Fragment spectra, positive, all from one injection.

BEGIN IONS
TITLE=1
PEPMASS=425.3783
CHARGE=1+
95.0838 18
109.1040 19
121.1023 17 C9H13+
123.1171 14 C9H15+
135.1175 27 C10H15+
163.1493 15 C12H19+
203.1790 16 C15H23+
407.3662 22 C30H47+ loss of H2O
408.3764 14
425.3794 100 C30H49O+ (precursor)
END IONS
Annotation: Composition C30H49O+; not identified further. RT 657 s.

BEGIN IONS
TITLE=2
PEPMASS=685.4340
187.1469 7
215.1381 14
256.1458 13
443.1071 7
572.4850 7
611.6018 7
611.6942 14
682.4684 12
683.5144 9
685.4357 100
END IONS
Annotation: No confident match or formula. RT 663 s.

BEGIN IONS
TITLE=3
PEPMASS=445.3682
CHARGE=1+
133.1018 14 C10H13+
135.1181 11 C10H15+
149.1319 10 C11H17+
164.0833 10
165.0909 93 C10H13O2+
177.0912 12 C11H13O2+
205.1242 19 C13H17O2+
427.3575 69 C29H47O2+ loss of H2O
428.3666 100
429.3717 30
END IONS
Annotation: Composition C29H49O3+; not identified further. Likely class: Prenol lipids. RT 665 s.

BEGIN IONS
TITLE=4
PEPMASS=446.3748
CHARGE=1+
164.0798 14
165.0910 100 C10H13O2+
175.1129 10 C12H15O+
177.0914 9 C11H13O2+
178.0926 9
205.1235 21 C13H17O2+
427.3560 65
428.3657 79 C27H46N3O+ loss of H2O
429.3663 19
446.3718 17 C27H48N3O2+ (precursor)
END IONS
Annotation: Formula C27H47N3O2 ([M+H]+), rings plus double bonds: 6. No structure assigned. RT 666 s.

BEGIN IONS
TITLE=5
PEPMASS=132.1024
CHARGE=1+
85.8741 10
85.9226 10
86.0957 63 C5H12N+ loss of CH2O2
87.1031 7
132.1028 100 C6H14NO2+ (precursor)
END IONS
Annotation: Composition C6H14NO2+; not identified further. Likely class: Carboxylic acids and derivatives. May be an in-source fragment. RT 673 s.

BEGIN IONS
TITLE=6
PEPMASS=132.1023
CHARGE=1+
86.0001 6
86.0981 82 C5H12N+ loss of CH2O2
92.9006 8
98.0080 14
117.9578 5
132.1034 100 C6H14NO2+ (precursor)
END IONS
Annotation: Ion C6H14NO2+, likely [M+H]+ of C6H13NO2; structure open. Likely class: Carboxylic acids and derivatives. RT 677 s.
Ranked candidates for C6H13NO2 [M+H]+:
  Leucine, CC(C)CC(N)C(=O)O (0.30)
  Isoleucine, CCC(C)C(N)C(=O)O (0.04)
  other (0.66)

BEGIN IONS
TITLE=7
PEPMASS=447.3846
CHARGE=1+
81.0705 5 C6H9+
109.1009 4 C8H13+
139.0782 6
151.0732 8
165.0911 31 C10H13O2+
187.0397 29
429.3765 35 C29H49O2+ loss of H2O
430.3785 5
445.3629 4
447.3849 100 C29H51O3+ (precursor)
END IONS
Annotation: Composition C29H51O3+; not identified further. RT 686 s.
Ranked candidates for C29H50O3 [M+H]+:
  Tocopherylquinone, CC1=C(C)C(=O)C(CCC(C)(O)CCCC(C)CCCC(C)CCCC(C)C)=C(C)C1=O (0.47)
  13-hydroxy-alpha-tocopherol, Cc1c(C)c2c(c(C)c1O)CCC(C)(CCCC(C)CCCC(C)CCCC(C)CO)O2 (0.11)
  Cc1c(C)c2c(c(C)c1O)CCC(C)(CCCCCCCCCCCCCCCCO)O2 (0.05)
  Cc1c(C)c2c(c(C)c1O)CCC(C)(CCCC(C)CCCC(C)CCC(O)C(C)C)O2 (0.03)
  other (0.34)

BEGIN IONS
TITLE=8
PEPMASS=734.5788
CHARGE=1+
184.0743 15 C12H10NO+
264.2712 10 C18H34N+
282.2795 26 C18H36NO+
283.2871 7
300.2924 12 C18H38NO2+
536.5075 13 C34H66NO3+
554.5159 36 C34H68NO4+
555.5205 14
572.5251 100 C34H70NO5+
573.5261 28
END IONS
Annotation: Ion C40H80NO10+, likely [M+H]+ of C40H79NO10; structure open. Likely class: Sphingolipids. RT 708 s.

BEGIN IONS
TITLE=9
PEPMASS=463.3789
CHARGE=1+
83.0842 5 C6H11+
127.0763 14 C7H11O2+
139.0755 25 C8H11O2+
177.0935 4
319.3018 6 C22H39O+
347.3344 5 C24H43O+
417.3716 6 C28H49O2+ loss of CH2O2
445.3706 33 C29H49O3+ loss of H2O
446.3699 7
463.3778 100 C29H51O4+ (precursor)
END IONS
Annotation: Composition C29H51O4+; not identified further. RT 709 s.

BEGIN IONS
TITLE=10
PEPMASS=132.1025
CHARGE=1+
86.0965 100 C5H12N+ loss of CH2O2
109.0085 17
111.0156 14
115.9647 5
120.0264 19
132.1034 99 C6H14NO2+ (precursor)
END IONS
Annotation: Ion C6H14NO2+, likely [M+H]+ of C6H13NO2; structure open. Likely class: Carboxylic acids and derivatives. RT 713 s.
Ranked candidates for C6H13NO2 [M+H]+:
  Isoleucine, CCC(C)C(N)C(=O)O (0.30)
  Leucine, CC(C)CC(N)C(=O)O (0.05)
  other (0.65)

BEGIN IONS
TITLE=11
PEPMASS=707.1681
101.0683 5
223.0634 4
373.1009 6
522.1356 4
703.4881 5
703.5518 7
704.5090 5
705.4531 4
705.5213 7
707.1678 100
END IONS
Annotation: Unassigned. RT 730 s.

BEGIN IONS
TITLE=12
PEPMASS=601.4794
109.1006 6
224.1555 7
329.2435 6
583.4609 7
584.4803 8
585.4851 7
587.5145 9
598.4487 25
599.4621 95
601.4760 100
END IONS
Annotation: No confident match or formula. RT 732 s.

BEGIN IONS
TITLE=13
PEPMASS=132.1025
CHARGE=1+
79.0016 6
86.0965 100 C5H12N+ loss of CH2O2
111.0247 9
115.9639 6
116.9700 7
132.1022 62 C6H14NO2+ (precursor)
END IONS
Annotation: Ion C6H14NO2+, likely [M+H]+ of C6H13NO2; structure open. Likely class: Carboxylic acids and derivatives. RT 747 s.
Ranked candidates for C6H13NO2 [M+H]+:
  Isoleucine, CCC(C)C(N)C(=O)O (0.30)
  Leucine, CC(C)CC(N)C(=O)O (0.04)
  other (0.66)

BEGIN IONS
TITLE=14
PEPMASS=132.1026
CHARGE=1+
81.0726 13
86.0961 100 C5H12N+ loss of CH2O2
88.0043 7
132.1023 60 C6H14NO2+ (precursor)
END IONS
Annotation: Ion C6H14NO2+, likely [M+H]+ of C6H13NO2; structure open. Likely class: Carboxylic acids and derivatives. RT 751 s.
Ranked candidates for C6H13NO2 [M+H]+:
  Isoleucine, CCC(C)C(N)C(=O)O (0.30)
  Leucine, CC(C)CC(N)C(=O)O (0.04)
  other (0.66)

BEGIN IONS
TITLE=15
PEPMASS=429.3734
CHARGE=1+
163.1113 4 C11H15O+
165.0915 27 C10H13O2+
166.0960 2
175.1133 3 C12H15O+
177.0918 5 C11H13O2+
191.1102 5
205.1234 4 C13H17O2+
219.1392 5 C14H19O2+
427.2984 2
429.3737 100 C29H49O2+ (precursor)
END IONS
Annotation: Composition C29H49O2+; not identified further. RT 762 s.
Ranked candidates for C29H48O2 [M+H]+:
  Cc1c(C)c2c(c(C)c1O)C=CC(C)(CCCC(C)CCCC(C)CCCC(C)C)O2 (0.30)
  C=C(C)C(CCC(C)CCCC(C)C)CCC1(C)CCc2c(C)c(O)c(C)c(C)c2O1 (0.04)
  other (0.66)

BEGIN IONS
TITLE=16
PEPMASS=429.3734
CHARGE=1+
149.0983 2
163.1120 5 C11H15O+
165.0917 32 C10H13O2+
166.0927 3
177.0927 6 C11H13O2+
191.1086 4 C12H15O2+
205.1225 4 C13H17O2+
219.1390 4 C14H19O2+
233.1528 2 C15H21O2+
429.3735 100 C29H49O2+ (precursor)
END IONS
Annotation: Composition C29H49O2+; not identified further. Likely class: Prenol lipids. RT 763 s.
Ranked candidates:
  Cc1c(C)c2c(c(C)c1O)C=CC(C)(CCCC(C)CCCC(C)CCCC(C)C)O2 as [M+H]+ (0.12)
  Tocopherylquinone, CC1=C(C)C(=O)C(CCC(C)(O)CCCC(C)CCCC(C)CCCC(C)C)=C(C)C1=O as [M+H-H2O]+ (0.09)
  Cc1c(C)c2c(c(C)c1O)CCC(C)(CCCC(C)CCCC(C)CCCC(C)(C)O)O2 as [M+H-H2O]+ (0.04)
  13-hydroxy-alpha-tocopherol, Cc1c(C)c2c(c(C)c1O)CCC(C)(CCCC(C)CCCC(C)CCCC(C)CO)O2 as [M+H-H2O]+ (0.03)
  other (0.72)

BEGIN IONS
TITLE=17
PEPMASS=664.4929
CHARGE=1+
81.0712 8 C6H9+
224.1419 8
523.4738 100 C33H63O4+
524.4763 48
525.4785 17
661.3945 10
661.5446 73
662.4575 8
662.5357 44
664.4972 63 C35H71NO8P+ (precursor)
END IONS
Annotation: Level 3: PE 30:0 | C35H70NO8P | [M+H]+. RT 768 s.

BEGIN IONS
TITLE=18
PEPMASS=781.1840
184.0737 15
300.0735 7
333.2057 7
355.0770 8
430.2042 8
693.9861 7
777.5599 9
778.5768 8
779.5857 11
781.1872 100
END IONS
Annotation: No annotation. RT 771 s.

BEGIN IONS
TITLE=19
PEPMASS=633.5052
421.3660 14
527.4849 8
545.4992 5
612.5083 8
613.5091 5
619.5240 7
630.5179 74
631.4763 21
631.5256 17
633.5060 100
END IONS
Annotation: Unknown. RT 784 s.

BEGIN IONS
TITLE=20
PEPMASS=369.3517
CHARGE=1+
109.1020 7 C8H13+
149.1288 8
161.1332 12 C12H17+
175.1483 20 C13H19+
187.1522 9
201.1651 7 C15H21+
215.1816 8 C16H23+
247.2401 10 C18H31+
259.2458 7
369.3523 100 C27H45+ (precursor)
END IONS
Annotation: Composition C27H45+; not identified further. RT 793 s.
Ranked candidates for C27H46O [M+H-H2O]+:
  Cholesterol, CC(C)CCCC(C)C1CCC2C3CC=C4CC(O)CCC4(C)C3CCC12C (0.10)
  other (0.90)

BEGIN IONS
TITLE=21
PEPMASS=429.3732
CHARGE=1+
149.0970 6 C10H13O+
161.0915 6
165.0915 65 C10H13O2+
175.1111 10 C12H15O+
177.0938 10
205.1264 26
347.3088 6
365.2259 6
427.2976 14
429.3713 100 C29H49O2+ (precursor)
END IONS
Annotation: Composition C29H49O2+; not identified further. RT 795 s.

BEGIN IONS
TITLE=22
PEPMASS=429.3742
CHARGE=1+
149.0970 5 C10H13O+
163.1137 11 C11H15O+
164.0851 4
165.0921 49 C10H13O2+
166.0944 5
175.1156 4
177.0913 8 C11H13O2+
191.1075 7 C12H15O2+
205.1223 10 C13H17O2+
429.3740 100 C29H49O2+ (precursor)
END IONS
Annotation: Composition C29H49O2+; not identified further. Likely class: Prenol lipids. RT 809 s.

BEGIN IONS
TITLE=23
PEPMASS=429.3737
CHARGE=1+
149.0979 7 C10H13O+
163.1121 11 C11H15O+
164.0820 4
165.0916 54 C10H13O2+
166.0933 4
177.0903 4 C11H13O2+
191.1089 5 C12H15O2+
205.1231 8 C13H17O2+
233.1536 4 C15H21O2+
429.3738 100 C29H49O2+ (precursor)
END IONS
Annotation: Composition C29H49O2+; not identified further. Likely class: Prenol lipids. RT 810 s.
Ranked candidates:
  Cc1c(C)c2c(c(C)c1O)C=CC(C)(CCCC(C)CCCC(C)CCCC(C)C)O2 as [M+H]+ (0.12)
  Tocopherylquinone, CC1=C(C)C(=O)C(CCC(C)(O)CCCC(C)CCCC(C)CCCC(C)C)=C(C)C1=O as [M+H-H2O]+ (0.09)
  Cc1c(C)c2c(c(C)c1O)CCC(C)(CCCC(C)CCCC(C)CCCC(C)(C)O)O2 as [M+H-H2O]+ (0.04)
  13-hydroxy-alpha-tocopherol, Cc1c(C)c2c(c(C)c1O)CCC(C)(CCCC(C)CCCC(C)CCCC(C)CO)O2 as [M+H-H2O]+ (0.03)
  other (0.72)

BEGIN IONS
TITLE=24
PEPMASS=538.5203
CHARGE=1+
82.0689 4
115.0776 5
252.2682 11 C17H34N+
264.2677 100 C18H34N+
265.2690 19
282.2835 10
502.5009 11 C34H64NO+ loss of 2 H2O
503.5261 5
520.5102 40 C34H66NO2+ loss of H2O
521.5118 19
END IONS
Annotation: Fragments are those of a ceramide. Mass fits Cer 18:1;O2/16:0, C34H67NO3, as [M+H]+. RT 828 s.

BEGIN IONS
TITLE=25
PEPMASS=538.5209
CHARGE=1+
252.2688 22 C17H34N+
252.8412 13
264.2691 100 C18H34N+
265.2749 42
282.2774 27 C18H36NO+
283.2710 11
307.2673 10
502.5218 11
520.5100 65 C34H66NO2+ loss of H2O
521.5163 30
END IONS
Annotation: Head-group and chain ions give ceramide: Cer 18:1;O2/16:0, C34H67NO3, [M+H]+. Double-bond positions are not determined. RT 829 s.

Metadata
Species: Mus musculus
Acquired on: maXis
Preparation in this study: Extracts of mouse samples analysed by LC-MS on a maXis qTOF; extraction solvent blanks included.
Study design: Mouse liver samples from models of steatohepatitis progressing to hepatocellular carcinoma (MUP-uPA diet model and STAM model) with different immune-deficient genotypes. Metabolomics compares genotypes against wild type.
Genotype: Cd8a knockout
Model: STAM
Title: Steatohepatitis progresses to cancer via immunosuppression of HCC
Keywords: HCC, NAFLD, NASH
